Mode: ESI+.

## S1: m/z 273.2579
81.0701 <305> (C6H9+ loss of C14H24)
95.0855 <392> (C7H11+ loss of C13H22)
107.0854 <180> (C8H11+ loss of C12H22)
109.1012 <346> (C8H13+ loss of C12H20)
121.1013 <257>
123.1168 <222> (C9H15+ loss of C11H18)
135.1170 <216> (C10H15+ loss of C10H18)
149.1325 <301> (C11H17+ loss of C9H16)
161.1325 <214> (C12H17+ loss of C8H16)
163.1481 <250> (C12H19+ loss of C8H14)
175.1484 <170> (C13H19+ loss of C7H14)
189.1636 <176> (C14H21+ loss of C6H12)
217.1948 <232> (C16H25+ loss of C4H8)
273.2575 <1000> (C20H33+ precursor)
Ion formula C20H33+; adduct and structure open. Estimated probability 1.00. RT = 8.1 min

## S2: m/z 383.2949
55.0548 <448> (C4H7+)
69.0702 <190> (C5H9+)
81.0701 <80> (C6H9+)
95.0856 <79> (C7H11+)
97.1013 <1000> (C7H13+)
133.1012 <66> (C10H13+)
145.1013 <127> (C11H13+)
209.1327 <235> (C16H17+ loss of C10H22O2)
211.1481 <130> (C16H19+ loss of C10H20O2)
267.1743 <552> (C19H23O+ loss of C7H16O)
269.1909 <76> (C19H25O+ loss of C7H14O)
307.2425 <158> (C23H31+ loss of C3H8O2)
365.2826 <96>
383.2956 <237> (C26H39O2+ precursor)
Ion formula C26H39O2+; adduct and structure open. Estimated probability 1.00. RT = 7.9 min

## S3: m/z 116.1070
51.0544 <41>
58.9265 <45>
74.0604 <68> (C3H8NO+ loss of C3H6)
74.0967 <1000> (C4H12N+ loss of C2H2O)
80.9461 <49>
88.9944 <45>
116.1070 <958> (C6H14NO+ precursor)
Ion formula C6H14NO+; adduct and structure open. Likely class: Carboxylic acids and derivatives. Estimated probability 0.99. RT = 10.5 min

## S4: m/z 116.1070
54.9807 <48>
74.0604 <72> (C3H8NO+ loss of C3H6)
74.0967 <1000> (C4H12N+ loss of C2H2O)
116.1071 <949> (C6H14NO+ precursor)
Ion formula C6H14NO+; adduct and structure open. Likely class: Carboxylic acids and derivatives. Estimated probability 0.99. RT = 10.9 min

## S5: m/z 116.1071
70.0657 <56> (C4H8N+ loss of C2H6O)
74.0603 <144> (C3H8NO+ loss of C3H6)
74.0967 <1000> (C4H12N+ loss of C2H2O)
75.9025 <30>
116.1070 <859> (C6H14NO+ precursor)
Ion formula C6H14NO+; adduct and structure open. Estimated probability 1.00. RT = 9.4 min

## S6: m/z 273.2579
81.0701 <203> (C6H9+ loss of C14H24)
91.0544 <111> (C7H7+ loss of C13H26)
93.0700 <165> (C7H9+ loss of C13H24)
95.0858 <252> (C7H11+ loss of C13H22)
105.0701 <150> (C8H9+ loss of C12H24)
119.0854 <249> (C9H11+ loss of C11H22)
121.1010 <273>
133.1014 <283> (C10H13+ loss of C10H20)
135.1169 <140> (C10H15+ loss of C10H18)
147.1171 <182> (C11H15+ loss of C9H18)
161.1327 <325> (C12H17+ loss of C8H16)
175.1486 <172> (C13H19+ loss of C7H14)
189.1644 <103> (C14H21+ loss of C6H12)
273.2578 <1000> (C20H33+ precursor)
Ion formula C20H33+; adduct and structure open. Estimated probability 1.00. RT = 8.7 min

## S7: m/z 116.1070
74.0967 <1000> (C4H12N+ loss of C2H2O)
77.0161 <42>
88.0755 <45> (C4H10NO+ loss of C2H4)
116.1069 <653> (C6H14NO+ precursor)
Ion formula C6H14NO+; adduct and structure open. Likely class: Carboxylic acids and derivatives. Estimated probability 0.99. RT = 11.4 min

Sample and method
Source given for the study: environmental samples
MS platform: Q Exactive
Run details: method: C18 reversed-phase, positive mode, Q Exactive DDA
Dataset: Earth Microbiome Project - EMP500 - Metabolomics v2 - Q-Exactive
